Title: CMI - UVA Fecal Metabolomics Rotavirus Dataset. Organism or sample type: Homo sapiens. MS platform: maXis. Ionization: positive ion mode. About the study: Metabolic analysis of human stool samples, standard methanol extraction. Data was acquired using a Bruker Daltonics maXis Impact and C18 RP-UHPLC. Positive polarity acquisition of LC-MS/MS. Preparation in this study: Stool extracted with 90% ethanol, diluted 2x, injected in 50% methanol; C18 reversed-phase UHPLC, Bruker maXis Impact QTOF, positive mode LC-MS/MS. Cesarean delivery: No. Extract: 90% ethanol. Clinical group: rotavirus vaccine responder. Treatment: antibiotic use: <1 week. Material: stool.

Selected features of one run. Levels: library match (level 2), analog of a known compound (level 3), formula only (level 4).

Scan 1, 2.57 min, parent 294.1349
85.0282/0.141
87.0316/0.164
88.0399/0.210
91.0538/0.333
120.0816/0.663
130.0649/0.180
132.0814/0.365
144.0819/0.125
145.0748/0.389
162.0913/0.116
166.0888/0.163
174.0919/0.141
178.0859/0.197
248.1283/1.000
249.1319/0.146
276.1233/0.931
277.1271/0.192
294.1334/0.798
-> Ion formula C15H20NO5+; adduct and structure open. Estimated probability 0.99.
Peak formulas, by exact mass: 85.0282: C4H5O2+; 88.0399: C3H6NO2+; 91.0538: C7H7+; 120.0816: C8H10N+ (loss of C7H10O5); 130.0649: C9H8N+ (loss of C6H12O5); 132.0814: C9H10N+ (loss of C6H10O5); 144.0819: C10H10N+ (loss of C5H10O5); 162.0913: C10H12NO+ (loss of C5H8O4); 174.0919: C11H12NO+ (loss of C4H8O4); 178.0859: C10H12NO2+ (loss of C5H8O3); 248.1283: C14H18NO3+ (loss of CH2O2); 276.1233: C15H18NO4+ (loss of H2O); 294.1334: precursor

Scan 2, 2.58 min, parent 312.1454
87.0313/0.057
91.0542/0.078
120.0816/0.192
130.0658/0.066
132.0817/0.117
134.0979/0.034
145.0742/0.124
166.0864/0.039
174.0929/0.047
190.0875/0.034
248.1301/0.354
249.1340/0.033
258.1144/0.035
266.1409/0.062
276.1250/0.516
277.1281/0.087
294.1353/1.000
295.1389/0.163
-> Level 3: related to the [M+H]+ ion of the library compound, O=CC(NC(Cc1ccccc1)C(=O)O)C(O)C(O)C(O)CO, with -O (-15.9949 Da). Formula C15H21NO6, [M+H]+. Treat the relationship as a lead only.
Peak formulas, by exact mass: 91.0542: C7H7+; 120.0816: C8H10N+ (loss of C7H12O6); 130.0658: C9H8N+ (loss of C6H14O6); 132.0817: C9H10N+ (loss of C6H12O6); 166.0864: C9H12NO2+ (loss of C6H10O4); 174.0929: C11H12NO+ (loss of C4H10O5); 248.1301: C14H18NO3+ (loss of CH2O2 + H2O); 258.1144: C15H16NO3+ (loss of 3 H2O); 266.1409: C14H20NO4+ (loss of CH2O2); 276.1250: C15H18NO4+ (loss of 2 H2O); 294.1353: C15H20NO5+ (loss of H2O)

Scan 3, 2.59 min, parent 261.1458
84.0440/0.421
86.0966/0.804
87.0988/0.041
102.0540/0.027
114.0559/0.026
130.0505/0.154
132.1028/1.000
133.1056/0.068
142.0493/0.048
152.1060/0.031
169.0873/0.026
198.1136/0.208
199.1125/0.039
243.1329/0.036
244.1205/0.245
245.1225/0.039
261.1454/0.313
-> Neutral formula C11H20N2O5 ([M+H]+); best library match gamma-Glutamylleucine, SMILES CC(C)CC(NC(=O)CCC(N)C(=O)O)C(=O)O. Regioisomers cannot be ruled out by MS2.
Peak formulas, by exact mass: 84.0440: C4H6NO+ (loss of C7H15NO4); 86.0966: C5H12N+ (loss of C6H9NO5); 130.0505: C5H8NO3+ (loss of C6H13NO2); 132.1028: C6H14NO2+ (loss of C5H7NO3); 169.0873: C9H13O3+ (loss of C2H8N2O2); 198.1136: C10H16NO3+ (loss of CH5NO2); 244.1205: C11H18NO5+ (loss of NH3); 261.1454: precursor

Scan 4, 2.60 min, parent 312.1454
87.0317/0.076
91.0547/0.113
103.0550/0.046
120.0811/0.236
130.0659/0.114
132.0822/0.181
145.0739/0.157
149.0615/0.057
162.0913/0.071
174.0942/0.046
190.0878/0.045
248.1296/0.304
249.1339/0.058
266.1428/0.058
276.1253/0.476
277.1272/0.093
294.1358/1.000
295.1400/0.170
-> C15H22NO6+; most likely C15H21NO6 as [M+H]+. No structure assigned. Estimated probability 0.99.
Chance of each structure for C15H21NO6 [M+H]+: 13% CC1OC(O)(CNC(Cc2ccccc2)C(=O)O)C(O)C1O (in silico); 87% none of these
Peak formulas, by exact mass: 91.0547: C7H7+; 103.0550: C8H7+; 120.0811: C8H10N+ (loss of C7H12O6); 130.0659: C9H8N+ (loss of C6H14O6); 132.0822: C9H10N+ (loss of C6H12O6); 162.0913: C10H12NO+ (loss of C5H10O5); 190.0878: C11H12NO2+ (loss of C4H10O4); 248.1296: C14H18NO3+ (loss of CH2O2 + H2O); 276.1253: C15H18NO4+ (loss of 2 H2O); 294.1358: C15H20NO5+ (loss of H2O)

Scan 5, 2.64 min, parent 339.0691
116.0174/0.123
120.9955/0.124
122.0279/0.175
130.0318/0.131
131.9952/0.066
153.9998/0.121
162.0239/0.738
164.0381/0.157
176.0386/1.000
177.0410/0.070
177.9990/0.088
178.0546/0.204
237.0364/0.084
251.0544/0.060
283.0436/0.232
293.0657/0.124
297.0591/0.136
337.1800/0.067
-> C11H19N2O6S2+; most likely C11H18N2O6S2 as [M+H]+. No structure assigned. Likely class: Carboxylic acids and derivatives. Estimated probability 0.99.
Chance of each structure for C11H18N2O6S2 [M+H]+: 24% CCC(=O)NC(CSSCC(NC(C)=O)C(=O)O)C(=O)O (in silico); 76% none of these
Peak formulas, by exact mass: 116.0174: C4H6NOS+; 120.9955: C3H5O3S+; 122.0279: C3H8NO2S+; 130.0318: C5H8NOS+; 153.9998: C3H8NO2S2+ (loss of C8H11NO4); 164.0381: C5H10NO3S+ (loss of C6H9NO3S); 176.0386: C6H10NO3S+ (loss of C5H9NO3S); 177.9990: C5H8NO2S2+ (loss of C6H11NO4); 178.0546: C6H12NO3S+ (loss of C5H7NO3S); 237.0364: C7H13N2O3S2+ (loss of C4H6O3); 251.0544: C8H15N2O3S2+ (loss of C3H4O3); 283.0436: C8H15N2O5S2+ (loss of C3H4O); 297.0591: C9H17N2O5S2+ (loss of C2H2O)

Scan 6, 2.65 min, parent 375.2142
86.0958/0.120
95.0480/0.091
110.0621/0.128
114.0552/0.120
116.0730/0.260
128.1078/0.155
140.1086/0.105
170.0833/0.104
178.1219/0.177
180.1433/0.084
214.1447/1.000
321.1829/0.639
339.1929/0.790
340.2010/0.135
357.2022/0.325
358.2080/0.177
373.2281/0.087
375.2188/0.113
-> Ion formula C17H31N2O7+; adduct and structure open. Likely class: Carboxylic acids and derivatives. Possibly formed in the source. Estimated probability 0.99.
Peak formulas, by exact mass: 86.0958: C5H12N+; 114.0552: C5H8NO2+; 128.1078: C7H14NO+; 214.1447: C11H20NO3+ (loss of C6H11NO4); 321.1829: C17H25N2O4+ (loss of 3 H2O); 339.1929: C17H27N2O5+ (loss of 2 H2O); 340.2010: C17H28N2O5+•; 357.2022: C17H29N2O6+ (loss of H2O)

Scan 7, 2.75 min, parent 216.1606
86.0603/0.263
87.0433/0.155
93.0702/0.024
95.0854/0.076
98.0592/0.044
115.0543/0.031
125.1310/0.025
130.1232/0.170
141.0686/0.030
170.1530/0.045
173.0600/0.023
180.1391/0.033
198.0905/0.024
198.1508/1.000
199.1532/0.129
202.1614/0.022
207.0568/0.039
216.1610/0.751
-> C11H22NO3+; most likely C11H21NO3 as [M+H]+. No structure assigned. Likely class: Carboxylic acids and derivatives. Estimated probability 0.90.
Peak formulas, by exact mass: 86.0603: C4H8NO+ (loss of C7H14O2); 95.0854: C7H11+ (loss of C4H11NO3); 130.1232: C7H16NO+ (loss of C4H6O2); 198.1508: C11H20NO2+ (loss of H2O); 216.1610: precursor

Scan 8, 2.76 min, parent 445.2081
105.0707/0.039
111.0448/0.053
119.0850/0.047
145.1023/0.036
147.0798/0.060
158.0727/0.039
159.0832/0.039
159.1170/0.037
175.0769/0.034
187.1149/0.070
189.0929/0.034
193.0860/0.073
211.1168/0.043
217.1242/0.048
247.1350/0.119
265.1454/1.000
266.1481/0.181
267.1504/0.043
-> Level 3: C21H32O10 | [M+H]+ | OCC1OC(OC2CC3(C)COC(C)(C2)C3(O)C=CC(C)=CC(=O)O)C(O)C(O)C1O or isomer. Belongs to Prenol lipids.
Peak formulas, by exact mass: 105.0707: C8H9+; 111.0448: C6H7O2+; 119.0850: C9H11+; 145.1023: C11H13+; 159.1170: C12H15+; 175.0769: C11H11O2+; 189.0929: C12H13O2+; 193.0860: C11H13O3+; 217.1242: C14H17O2+; 247.1350: C15H19O3+ (loss of C6H14O7); 265.1454: C15H21O4+ (loss of C6H12O6)

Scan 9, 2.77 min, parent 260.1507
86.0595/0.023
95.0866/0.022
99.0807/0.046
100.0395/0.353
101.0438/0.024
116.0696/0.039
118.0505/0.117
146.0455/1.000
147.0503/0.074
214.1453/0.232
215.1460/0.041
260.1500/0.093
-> C12H22NO5+; most likely C12H21NO5 as [M+H]+. No structure assigned. Estimated probability 0.98.
Chance of each structure for C12H21NO5 [M+H]+: 20% CCCCCC(=O)CC(NC(C)C(=O)O)C(=O)O (in silico); 80% none of these
Peak formulas, by exact mass: 99.0807: C6H11O+ (loss of C6H11NO4); 100.0395: C4H6NO2+ (loss of C8H16O3); 118.0505: C4H8NO3+ (loss of C8H14O2); 146.0455: C5H8NO4+ (loss of C7H14O); 214.1453: C11H20NO3+ (loss of CH2O2); 260.1500: precursor

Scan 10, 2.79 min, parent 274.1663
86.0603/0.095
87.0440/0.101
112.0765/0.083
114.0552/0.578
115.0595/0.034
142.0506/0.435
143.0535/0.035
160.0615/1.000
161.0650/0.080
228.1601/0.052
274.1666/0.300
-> C13H24NO5+; most likely C13H23NO5 as [M+H]+. No structure assigned. Likely class: Carboxylic acids and derivatives. Estimated probability 0.99.
Chance of each structure for C13H23NO5 [M+H]+: 21% CCCCCC(=O)CC(NCCCC(=O)O)C(=O)O (in silico); 79% none of these
Peak formulas, by exact mass: 86.0603: C4H8NO+ (loss of C9H16O4); 87.0440: C4H7O2+ (loss of C9H17NO3); 112.0765: C6H10NO+ (loss of C7H14O4); 114.0552: C5H8NO2+ (loss of C8H16O3); 142.0506: C6H8NO3+ (loss of C7H16O2); 160.0615: C6H10NO4+ (loss of C7H14O); 228.1601: C12H22NO3+ (loss of CH2O2); 274.1666: precursor

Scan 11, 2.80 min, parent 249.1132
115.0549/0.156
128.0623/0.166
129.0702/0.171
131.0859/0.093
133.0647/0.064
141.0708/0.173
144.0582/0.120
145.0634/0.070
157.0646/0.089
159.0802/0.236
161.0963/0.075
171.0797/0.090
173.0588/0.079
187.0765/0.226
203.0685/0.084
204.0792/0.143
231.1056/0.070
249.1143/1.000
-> Ion formula C14H17O4+; adduct and structure open. Estimated probability 1.00.
Peak formulas, by exact mass: 115.0549: C9H7+ (loss of C5H10O4); 128.0623: C10H8+•; 129.0702: C10H9+ (loss of C4H8O4); 131.0859: C10H11+ (loss of C4H6O4); 133.0647: C9H9O+ (loss of C5H8O3); 141.0708: C11H9+ (loss of C3H8O4); 144.0582: C10H8O+•; 157.0646: C11H9O+ (loss of C3H8O3); 159.0802: C11H11O+ (loss of C3H6O3); 161.0963: C11H13O+ (loss of C3H4O3); 187.0765: C12H11O2+ (loss of C2H6O2); 204.0792: C12H12O3+•; 249.1143: precursor

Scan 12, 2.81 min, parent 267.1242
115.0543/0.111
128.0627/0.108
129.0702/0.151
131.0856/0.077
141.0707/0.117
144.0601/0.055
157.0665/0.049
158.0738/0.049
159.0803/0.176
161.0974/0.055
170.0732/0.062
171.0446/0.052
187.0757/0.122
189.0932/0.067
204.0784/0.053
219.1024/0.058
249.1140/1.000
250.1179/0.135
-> C14H19O5+; most likely C14H18O5 as [M+H]+. No structure assigned. Estimated probability 0.97.
Peak formulas, by exact mass: 115.0543: C9H7+ (loss of C5H12O5); 128.0627: C10H8+•; 129.0702: C10H9+ (loss of C4H10O5); 131.0856: C10H11+ (loss of C4H8O5); 141.0707: C11H9+ (loss of C3H10O5); 159.0803: C11H11O+ (loss of C3H8O4); 161.0974: C11H13O+ (loss of C3H6O4); 171.0446: C11H7O2+ (loss of C3H12O3); 187.0757: C12H11O2+ (loss of C2H8O3); 219.1024: C13H15O3+ (loss of CH4O2); 249.1140: C14H17O4+ (loss of H2O)

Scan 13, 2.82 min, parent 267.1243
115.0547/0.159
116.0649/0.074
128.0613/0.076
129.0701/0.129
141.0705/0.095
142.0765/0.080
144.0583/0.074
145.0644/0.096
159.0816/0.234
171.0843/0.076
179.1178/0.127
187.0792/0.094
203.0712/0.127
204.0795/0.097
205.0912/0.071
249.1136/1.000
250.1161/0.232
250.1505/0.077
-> Ion formula C14H19O5+; adduct and structure open. Estimated probability 0.97.
Peak formulas, by exact mass: 115.0547: C9H7+ (loss of C5H12O5); 129.0701: C10H9+ (loss of C4H10O5); 141.0705: C11H9+ (loss of C3H10O5); 145.0644: C10H9O+ (loss of C4H10O4); 159.0816: C11H11O+ (loss of C3H8O4); 203.0712: C12H11O3+ (loss of C2H8O2); 249.1136: C14H17O4+ (loss of H2O)

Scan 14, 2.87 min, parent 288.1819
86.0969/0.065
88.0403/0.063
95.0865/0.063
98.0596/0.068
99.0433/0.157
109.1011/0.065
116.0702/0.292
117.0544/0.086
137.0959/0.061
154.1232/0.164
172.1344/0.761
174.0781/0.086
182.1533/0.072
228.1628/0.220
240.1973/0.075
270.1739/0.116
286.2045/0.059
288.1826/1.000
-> Ion formula C14H26NO5+; adduct and structure open. Estimated probability 0.99.
Peak formulas, by exact mass: 86.0969: C5H12N+; 88.0403: C3H6NO2+; 95.0865: C7H11+ (loss of C7H15NO5); 98.0596: C5H8NO+ (loss of C9H18O4); 109.1011: C8H13+ (loss of C6H13NO5); 116.0702: C5H10NO2+ (loss of C9H16O3); 117.0544: C5H9O3+ (loss of C9H17NO2); 137.0959: C9H13O+ (loss of C5H13NO4); 154.1232: C9H16NO+ (loss of C5H10O4); 172.1344: C9H18NO2+ (loss of C5H8O3); 288.1826: precursor

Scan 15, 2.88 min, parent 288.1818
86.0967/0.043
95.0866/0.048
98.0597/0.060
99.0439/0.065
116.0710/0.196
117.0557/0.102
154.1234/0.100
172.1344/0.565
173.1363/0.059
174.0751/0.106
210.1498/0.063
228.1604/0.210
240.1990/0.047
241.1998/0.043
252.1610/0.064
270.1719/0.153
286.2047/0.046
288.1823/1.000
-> Ion formula C14H26NO5+; adduct and structure open. Estimated probability 0.99.
Peak formulas, by exact mass: 86.0967: C5H12N+; 95.0866: C7H11+ (loss of C7H15NO5); 98.0597: C5H8NO+ (loss of C9H18O4); 99.0439: C5H7O2+ (loss of C9H19NO3); 116.0710: C5H10NO2+ (loss of C9H16O3); 117.0557: C5H9O3+ (loss of C9H17NO2); 154.1234: C9H16NO+ (loss of C5H10O4); 172.1344: C9H18NO2+ (loss of C5H8O3); 210.1498: C12H20NO2+ (loss of C2H6O3); 228.1604: C12H22NO3+ (loss of C2H4O2); 252.1610: C14H22NO3+ (loss of 2 H2O); 270.1719: C14H24NO4+ (loss of H2O); 288.1823: precursor

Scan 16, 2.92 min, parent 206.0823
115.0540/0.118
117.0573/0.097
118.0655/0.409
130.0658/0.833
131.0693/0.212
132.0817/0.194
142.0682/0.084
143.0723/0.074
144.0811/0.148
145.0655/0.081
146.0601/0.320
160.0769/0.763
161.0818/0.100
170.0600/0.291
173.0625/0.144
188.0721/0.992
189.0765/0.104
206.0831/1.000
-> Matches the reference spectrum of Indolelactic acid. Formula C11H11NO3, ion [M+H]+, structure c1ccc2[nH]cc(CC(O)C(=O)O)c2c1. A positional isomer or stereoisomer could give the same spectrum. Class: Organoheterocyclic compounds > Indoles and derivatives.
Peak formulas, by exact mass: 115.0540: C9H7+ (loss of C2H5NO3); 118.0655: C8H8N+ (loss of C3H4O3); 130.0658: C9H8N+ indolylmethyl (quinolinium); 132.0817: C9H10N+ (loss of C2H2O3); 144.0811: C10H10N+ (loss of CH2O3); 146.0601: C9H8NO+ (loss of C2H4O2); 160.0769: C10H10NO+ (loss of CH2O2); 170.0600: C11H8NO+ (loss of 2 H2O); 188.0721: C11H10NO2+ (loss of H2O); 206.0831: precursor

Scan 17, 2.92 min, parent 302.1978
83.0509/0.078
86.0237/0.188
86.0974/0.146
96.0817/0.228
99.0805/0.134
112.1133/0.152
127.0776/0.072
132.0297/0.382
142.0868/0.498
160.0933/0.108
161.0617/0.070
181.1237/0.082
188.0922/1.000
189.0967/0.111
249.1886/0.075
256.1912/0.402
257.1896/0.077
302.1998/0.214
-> C15H28NO5+; most likely C15H27NO5 as [M+H]+. No structure assigned. Likely class: Carboxylic acids and derivatives. Estimated probability 0.95.
Peak formulas, by exact mass: 86.0237: C3H4NO2+; 86.0974: C5H12N+; 96.0817: C6H10N+; 99.0805: C6H11O+; 112.1133: C7H14N+ (loss of C8H14O5); 132.0297: C4H6NO4+ (loss of C11H22O); 142.0868: C7H12NO2+ (loss of C8H16O3); 181.1237: C11H17O2+ (loss of C4H11NO3); 188.0922: C8H14NO4+ (loss of C7H14O); 256.1912: C14H26NO3+ (loss of CH2O2); 302.1998: precursor

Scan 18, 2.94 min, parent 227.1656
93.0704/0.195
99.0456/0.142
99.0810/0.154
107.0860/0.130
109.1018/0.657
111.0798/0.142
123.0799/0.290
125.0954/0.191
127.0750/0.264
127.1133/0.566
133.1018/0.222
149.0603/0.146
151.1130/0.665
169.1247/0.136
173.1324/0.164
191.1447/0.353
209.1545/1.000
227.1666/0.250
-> Ion formula C13H23O3+; adduct and structure open. Estimated probability 1.00.
Peak formulas, by exact mass: 93.0704: C7H9+ (loss of C6H14O3); 99.0810: C6H11O+ (loss of C7H12O2); 107.0860: C8H11+ (loss of C5H12O3); 109.1018: C8H13+ (loss of C5H10O3); 123.0799: C8H11O+ (loss of C5H12O2); 127.0750: C7H11O2+ (loss of C6H12O); 133.1018: C10H13+ (loss of C3H10O3); 151.1130: C10H15O+ (loss of C3H8O2); 173.1324: C13H17+ (loss of 3 H2O); 191.1447: C13H19O+ (loss of 2 H2O); 209.1545: C13H21O2+ (loss of H2O); 227.1666: precursor

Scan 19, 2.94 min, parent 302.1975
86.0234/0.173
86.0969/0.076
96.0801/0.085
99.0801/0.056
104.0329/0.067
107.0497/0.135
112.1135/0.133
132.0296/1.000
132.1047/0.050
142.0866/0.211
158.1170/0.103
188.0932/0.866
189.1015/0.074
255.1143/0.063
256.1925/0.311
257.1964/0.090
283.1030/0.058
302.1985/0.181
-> C15H28NO5+; most likely C15H27NO5 as [M+H]+. No structure assigned. Likely class: Carboxylic acids and derivatives. Estimated probability 0.94.
Peak formulas, by exact mass: 86.0234: C3H4NO2+; 86.0969: C5H12N+; 99.0801: C6H11O+; 107.0497: C7H7O+ (loss of C8H21NO4); 112.1135: C7H14N+ (loss of C8H14O5); 132.0296: C4H6NO4+ (loss of C11H22O); 142.0866: C7H12NO2+ (loss of C8H16O3); 188.0932: C8H14NO4+ (loss of C7H14O); 256.1925: C14H26NO3+ (loss of CH2O2); 302.1985: precursor

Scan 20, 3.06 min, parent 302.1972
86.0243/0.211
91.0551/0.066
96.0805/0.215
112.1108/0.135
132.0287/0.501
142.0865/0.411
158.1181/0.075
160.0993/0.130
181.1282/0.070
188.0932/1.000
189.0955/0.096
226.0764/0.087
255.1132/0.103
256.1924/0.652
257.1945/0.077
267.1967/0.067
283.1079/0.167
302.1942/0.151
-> C15H28NO5+; most likely C15H27NO5 as [M+H]+. No structure assigned. Estimated probability 0.93.
Peak formulas, by exact mass: 86.0243: C3H4NO2+; 91.0551: C7H7+; 96.0805: C6H10N+; 132.0287: C4H6NO4+ (loss of C11H22O); 142.0865: C7H12NO2+ (loss of C8H16O3); 158.1181: C8H16NO2+ (loss of C7H12O3); 188.0932: C8H14NO4+ (loss of C7H14O); 256.1924: C14H26NO3+ (loss of CH2O2); 302.1942: precursor

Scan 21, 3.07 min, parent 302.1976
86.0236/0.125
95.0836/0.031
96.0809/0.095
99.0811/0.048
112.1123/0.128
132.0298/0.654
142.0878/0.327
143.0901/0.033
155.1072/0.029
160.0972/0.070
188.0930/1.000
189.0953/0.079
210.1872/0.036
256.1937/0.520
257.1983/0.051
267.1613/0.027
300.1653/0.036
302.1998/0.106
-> C15H28NO5+; most likely C15H27NO5 as [M+H]+. No structure assigned. Estimated probability 0.97.
Peak formulas, by exact mass: 86.0236: C3H4NO2+; 96.0809: C6H10N+; 99.0811: C6H11O+; 112.1123: C7H14N+ (loss of C8H14O5); 132.0298: C4H6NO4+ (loss of C11H22O); 142.0878: C7H12NO2+ (loss of C8H16O3); 160.0972: C7H14NO3+ (loss of C8H14O2); 188.0930: C8H14NO4+ (loss of C7H14O); 302.1998: precursor

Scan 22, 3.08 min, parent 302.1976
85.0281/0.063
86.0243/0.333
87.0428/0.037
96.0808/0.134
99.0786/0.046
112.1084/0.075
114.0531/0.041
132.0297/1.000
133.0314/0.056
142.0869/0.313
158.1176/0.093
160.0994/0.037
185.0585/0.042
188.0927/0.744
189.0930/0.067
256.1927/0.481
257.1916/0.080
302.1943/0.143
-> C15H28NO5+; most likely C15H27NO5 as [M+H]+. No structure assigned. Likely class: Carboxylic acids and derivatives. Estimated probability 0.96.
Peak formulas, by exact mass: 85.0281: C4H5O2+; 86.0243: C3H4NO2+; 96.0808: C6H10N+; 132.0297: C4H6NO4+ (loss of C11H22O); 142.0869: C7H12NO2+ (loss of C8H16O3); 158.1176: C8H16NO2+ (loss of C7H12O3); 188.0927: C8H14NO4+ (loss of C7H14O); 189.0930: C12H13O2+ (loss of C3H15NO3); 256.1927: C14H26NO3+ (loss of CH2O2); 302.1943: precursor

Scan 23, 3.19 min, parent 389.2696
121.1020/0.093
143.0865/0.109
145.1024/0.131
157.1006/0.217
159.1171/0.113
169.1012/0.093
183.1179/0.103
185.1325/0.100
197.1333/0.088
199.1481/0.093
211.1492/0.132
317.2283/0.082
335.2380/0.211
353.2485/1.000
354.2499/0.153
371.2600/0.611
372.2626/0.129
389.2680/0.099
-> Ion formula C24H37O4+; adduct and structure open. Likely class: Steroids and steroid derivatives. Estimated probability 1.00.
Peak formulas, by exact mass: 121.1020: C9H13+; 143.0865: C11H11+; 145.1024: C11H13+; 159.1171: C12H15+; 169.1012: C13H13+; 183.1179: C14H15+; 185.1325: C14H17+; 197.1333: C15H17+ (loss of C9H20O4); 199.1481: C15H19+ (loss of C9H18O4); 211.1492: C16H19+ (loss of C8H18O4); 317.2283: C24H29+ (loss of H8O4); 335.2380: C24H31O+ (loss of 3 H2O); 353.2485: C24H33O2+ (loss of 2 H2O); 371.2600: C24H35O3+ (loss of H2O); 389.2680: precursor

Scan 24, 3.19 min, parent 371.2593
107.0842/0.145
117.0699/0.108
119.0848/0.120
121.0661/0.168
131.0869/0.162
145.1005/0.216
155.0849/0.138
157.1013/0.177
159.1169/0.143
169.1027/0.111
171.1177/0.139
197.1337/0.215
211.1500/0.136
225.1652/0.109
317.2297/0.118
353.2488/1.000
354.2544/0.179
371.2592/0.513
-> Level 3: related to the [M+H-2H2O]+ ion of 3a,4b,7a-trihydroxy-5b-cholanoic acid, CC(CCC(=O)O)C1CCC2C3C(O)CC4C(O)C(O)CCC4(C)C3CCC12C, with -H2 (-2.0157 Da). That gives C24H35O3+. The scaffold is a hypothesis. Co-elutes with 23, which gives this ion as a fragment: possibly formed in the source.
Peak formulas, by exact mass: 117.0699: C9H9+; 131.0869: C10H11+; 157.1013: C12H13+; 159.1169: C12H15+; 169.1027: C13H13+; 171.1177: C13H15+; 197.1337: C15H17+ (loss of C9H18O3); 211.1500: C16H19+ (loss of C8H16O3); 225.1652: C17H21+ (loss of C7H14O3); 317.2297: C24H29+ (loss of 3 H2O); 353.2488: C24H33O2+ (loss of H2O); 371.2592: precursor

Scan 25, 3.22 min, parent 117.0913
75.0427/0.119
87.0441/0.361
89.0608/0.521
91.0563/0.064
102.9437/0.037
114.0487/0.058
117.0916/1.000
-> C6H13O2+; most likely C6H12O2 as [M+H]+. No structure assigned. Likely class: Fatty Acyls. Estimated probability 0.96.
Chance of each structure for C6H12O2 [M+H]+: 37% hexanoate, CCCCCC(=O)O; 7% 4-Methylvaleric acid, CC(C)CCC(=O)O; 4% 2-Methylvaleric Acid, CCCC(C)C(=O)O; 3% 2,2-dimethylbutyric acid, CCC(C)(C)C(=O)O; 3% 2-ethylbutyric acid, CCC(CC)C(=O)O; 46% none of these
Peak formulas, by exact mass: 87.0441: C4H7O2+ (loss of C2H6); 89.0608: C4H9O2+ (loss of C2H4); 117.0916: precursor

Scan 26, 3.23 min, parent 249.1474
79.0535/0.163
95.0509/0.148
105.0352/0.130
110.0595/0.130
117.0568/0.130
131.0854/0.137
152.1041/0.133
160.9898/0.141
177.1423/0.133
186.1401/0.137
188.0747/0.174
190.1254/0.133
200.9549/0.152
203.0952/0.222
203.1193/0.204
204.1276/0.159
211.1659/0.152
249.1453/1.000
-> No annotation.

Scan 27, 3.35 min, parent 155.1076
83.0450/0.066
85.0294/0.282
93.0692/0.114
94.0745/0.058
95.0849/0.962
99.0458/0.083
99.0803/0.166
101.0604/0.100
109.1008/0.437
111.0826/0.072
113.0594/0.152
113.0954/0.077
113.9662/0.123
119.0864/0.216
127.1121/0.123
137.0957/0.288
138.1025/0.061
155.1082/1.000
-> Ion formula C9H15O2+; adduct and structure open. Estimated probability 1.00.
Peak formulas, by exact mass: 85.0294: C4H5O2+ (loss of C5H10); 95.0849: C7H11+ (loss of C2H4O2); 99.0803: C6H11O+ (loss of C3H4O); 101.0604: C5H9O2+ (loss of C4H6); 109.1008: C8H13+ (loss of CH2O2); 113.0594: C6H9O2+ (loss of C3H6); 119.0864: C9H11+ (loss of 2 H2O); 127.1121: C8H15O+ (loss of CO); 137.0957: C9H13O+ (loss of H2O); 155.1082: precursor

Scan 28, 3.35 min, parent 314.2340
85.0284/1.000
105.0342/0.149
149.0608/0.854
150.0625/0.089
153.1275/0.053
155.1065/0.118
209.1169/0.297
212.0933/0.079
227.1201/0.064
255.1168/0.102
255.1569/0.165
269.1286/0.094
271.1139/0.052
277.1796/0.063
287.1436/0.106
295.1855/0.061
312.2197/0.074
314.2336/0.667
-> Ion formula C17H32NO4+; adduct and structure open. Likely class: Fatty Acyls. Estimated probability 0.99.
Peak formulas, by exact mass: 85.0284: C4H5O2+; 105.0342: C7H5O+; 149.0608: C9H9O2+ (loss of C8H23NO2); 153.1275: C10H17O+ (loss of C7H15NO3); 155.1065: C9H15O2+ (loss of C8H17NO2); 314.2336: precursor

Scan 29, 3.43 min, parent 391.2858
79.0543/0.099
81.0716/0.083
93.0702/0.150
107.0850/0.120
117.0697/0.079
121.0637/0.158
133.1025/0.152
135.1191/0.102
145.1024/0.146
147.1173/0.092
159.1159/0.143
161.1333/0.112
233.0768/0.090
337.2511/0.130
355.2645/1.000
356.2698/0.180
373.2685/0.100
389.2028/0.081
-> Ion formula C24H39O4+; adduct and structure open. Likely class: Steroids and steroid derivatives. Estimated probability 0.99.
Peak formulas, by exact mass: 79.0543: C6H7+; 93.0702: C7H9+; 107.0850: C8H11+; 117.0697: C9H9+; 133.1025: C10H13+; 145.1024: C11H13+; 147.1173: C11H15+; 161.1333: C12H17+; 355.2645: C24H35O2+ (loss of 2 H2O)
